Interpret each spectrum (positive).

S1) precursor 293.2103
Very strong [70-100%]: m/z 107.0856 [C8H11+], 127.1118 [C8H15O+], 193.1588 [C13H21O+]
Strong [30-70%]: m/z 71.0495 [C4H7O+], 105.0700 [C8H9+], 123.0805, 125.0962, 155.1067 [C9H15O2+], 175.1483 [C13H19+], 189.1275 [C13H17O+], 211.1693 [C13H23O2+], 275.2004 [C18H27O2+]
Medium [10-30%]: m/z 95.0856 [C7H11+], 119.0856 [C9H11+], 133.1012, 147.1169 [C11H15+], 149.0963 [C10H13O+], 293.2111 [precursor]
-> Composition C18H29O3+; not identified further. Estimated probability 1.00. RT 3.4 min.

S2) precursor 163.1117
Very strong [70-100%]: m/z 163.1119 [precursor]
Strong [30-70%]: m/z 93.0700 [C7H9+], 107.0856 [C8H11+], 117.0699 [C9H9+], 135.1168 [C10H15+], 145.1013 [C11H13+]
Medium [10-30%]: m/z 79.0545 [C6H7+], 81.0701 [C6H9+], 91.0544 [C7H7+], 95.0856 [C7H11+], 105.0701 [C8H9+], 107.0492 [C7H7O+], 119.0856 [C9H11+], 121.0649 [C8H9O+], 121.1012, 131.0491, 139.9822, 140.0299
-> Composition C11H15O+; not identified further. Estimated probability 1.00. RT 3.4 min.

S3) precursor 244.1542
Very strong [70-100%]: m/z 227.1281 [C12H19O4+]
Strong [30-70%]: m/z 163.1120 [C11H15O+]
Medium [10-30%]: m/z 95.0857 [C7H11+], 135.1169 [C10H15+]
Weak [0-10%]: m/z 79.0545, 81.0701 [C6H9+], 83.0857, 93.0700 [C7H9+], 97.1013, 101.0598 [C5H9O2+], 107.0856 [C8H11+], 119.0856 [C9H11+], 121.1013, 125.0963, 145.1013 [C11H13+], 181.1224 [C11H17O2+], 209.1173, 228.1314
-> Composition C12H22NO4+; not identified further. Estimated probability 1.00. RT 3.4 min.

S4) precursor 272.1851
Very strong [70-100%]: m/z 81.0701 [C6H9+], 93.0699 [C7H9+], 95.0856 [C7H11+], 99.0442 [C5H7O2+], 107.0856 [C8H11+], 109.1012 [C8H13+], 135.1017 [C6H15O3+], 167.1065 [C10H15O2+]
Strong [30-70%]: m/z 71.0495 [C4H7O+], 107.0492 [C7H7O+], 109.0647 [C7H9O+], 111.0806 [C7H11O+], 119.0856 [C9H11+], 121.1013, 123.1168 [C9H15+], 133.1014, 135.1169 [C10H15+], 149.0962 [C10H13O+]
-> Composition C14H26NO4+; not identified further. Estimated probability 1.00. RT 3.4 min.

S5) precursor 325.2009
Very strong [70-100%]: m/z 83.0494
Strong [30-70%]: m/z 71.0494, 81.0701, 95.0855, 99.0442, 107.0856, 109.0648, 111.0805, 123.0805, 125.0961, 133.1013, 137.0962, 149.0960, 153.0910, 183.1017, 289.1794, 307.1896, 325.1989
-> No confident match or formula. RT 3.4 min.

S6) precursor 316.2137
Very strong [70-100%]: m/z 281.1745 [C16H25O4+]
Strong [30-70%]: m/z 127.1118 [C8H15O+], 155.1067 [C9H15O2+], 177.0912, 195.1016, 245.1535 [C16H21O2+], 263.1641 [C16H23O3+]
Medium [10-30%]: m/z 71.0495 [C4H7O+], 81.0701 [C6H9+], 95.0856 [C7H11+], 99.0440 [C5H7O2+], 107.0492 [C7H7O+], 107.0856 [C8H11+], 133.0649 [C9H9O+], 133.1012, 137.0963 [C9H13O+], 183.1022 [C10H15O3+], 221.1534 [C14H21O2+]
-> C16H30NO5+; most likely C16H26O5 as [M+NH4]+. No structure assigned. Estimated probability 1.00. RT 3.4 min.

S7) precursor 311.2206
Very strong [70-100%]: m/z 125.0961
Medium [10-30%]: m/z 69.0338 [C4H5O+], 71.0495 [C4H7O+], 93.0700 [C7H9+], 99.0441 [C5H7O2+], 99.0805 [C6H11O+], 107.0856 [C8H11+], 109.1013 [C8H13+], 123.0805, 127.1118 [C8H15O+], 155.1067 [C9H15O2+], 169.1224 [C10H17O2+], 175.1481 [C13H19+], 189.1274, 193.1586 [C13H21O+], 211.1693 [C13H23O2+], 275.2002 [C18H27O2+], 293.2103 [C18H29O3+]
-> Composition C18H31O4+; not identified further. Estimated probability 1.00. RT 3.4 min.

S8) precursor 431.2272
Very strong [70-100%]: m/z 123.0804, 125.0962
Strong [30-70%]: m/z 81.0701 [C6H9+], 95.0856 [C7H11+], 97.1012 [C7H13+], 99.0442 [C5H7O2+], 107.0855 [C8H11+], 143.1068 [C8H15O2+], 151.0756 [C9H11O2+], 189.1121 [C9H17O4+], 227.1277 [C12H19O4+]
Medium [10-30%]: m/z 83.0494 [C5H7O+], 93.0699 [C7H9+], 135.0804 [C9H11O+], 155.1068 [C9H15O2+], 209.1175 [C12H17O3+], 245.1375 [C12H21O5+], 287.1481 [C14H23O6+]
-> Composition C21H35O9+; not identified further. Estimated probability 0.97. RT 3.4 min.

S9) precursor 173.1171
Very strong [70-100%]: m/z 95.0856 [C7H11+]
Strong [30-70%]: m/z 109.1012 [C8H13+], 137.0961 [C9H13O+], 150.0142, 155.1067 [C9H15O2+]
Medium [10-30%]: m/z 55.0548 [C4H7+], 67.0546 [C5H7+], 71.0495 [C4H7O+], 71.0859 [C5H11+], 85.0285 [C4H5O2+], 93.0700 [C7H9+], 105.0336, 119.0856 [C9H11+], 122.0193
Weak [0-10%]: m/z 91.0543 [C7H7+], 99.0805 [C6H11O+], 113.0597 [C6H9O2+], 127.1117 [C8H15O+]
-> C9H17O3+; most likely C9H16O3 as [M+H]+. No structure assigned. Estimated probability 0.96. RT 3.4 min.

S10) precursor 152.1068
Very strong [70-100%]: m/z 96.0444 [C5H6NO+], 152.1070 [precursor]
Medium [10-30%]: m/z 67.0546 [C5H7+], 81.0700 [C6H9+], 91.0543 [C7H7+], 93.0700 [C7H9+], 95.0492 [C6H7O+], 105.0700 [C8H9+], 107.0856 [C8H11+], 109.1013 [C8H13+], 111.0441, 133.1012
Weak [0-10%]: m/z 79.0545 [C6H7+], 88.0233, 95.0856 [C7H11+], 109.0524, 109.0647 [C7H9O+], 125.0598
-> C9H14NO+; most likely C9H13NO as [M+H]+. No structure assigned. Estimated probability 0.76. RT 3.4 min.

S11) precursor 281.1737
Very strong [70-100%]: m/z 127.1118 [C8H15O+]
Strong [30-70%]: m/z 71.0495 [C4H7O+], 95.0856 [C7H11+], 101.0598 [C5H9O2+], 107.0856 [C8H11+], 137.0962 [C9H13O+], 155.1068 [C9H15O2+], 177.0910 [C11H13O2+], 195.1000, 245.1536 [C16H21O2+], 263.1641 [C16H23O3+], 281.1739 [precursor]
Medium [10-30%]: m/z 81.0701 [C6H9+], 93.0700 [C7H9+], 109.0650 [C7H9O+], 119.0857 [C9H11+], 123.0805, 125.0963
-> Composition C16H25O4+; not identified further. Estimated probability 1.00. RT 3.5 min.

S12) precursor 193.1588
Very strong [70-100%]: m/z 135.1169 [C10H15+]
Strong [30-70%]: m/z 133.1013, 175.1483 [C13H19+]
Medium [10-30%]: m/z 93.0700 [C7H9+], 105.0700 [C8H9+], 107.0856 [C8H11+], 119.0856 [C9H11+], 193.1588 [precursor]
Weak [0-10%]: m/z 81.0701 [C6H9+], 91.0543, 95.0856 [C7H11+], 123.1169 [C9H15+], 136.0757, 136.1203, 137.0961 [C9H13O+], 147.1169 [C11H15+], 161.0600, 175.1126
-> Composition C13H21O+; not identified further. Estimated probability 1.00. RT 3.5 min.

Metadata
Sample origin: Homo sapiens
MS platform: Q Exactive
Material: vagina
Clinical group: healthy
Method: C18 positive ESI, Q Exactive
Extract: ethanol-water (9:1)
Study: Amerindians UrbanizationGradient
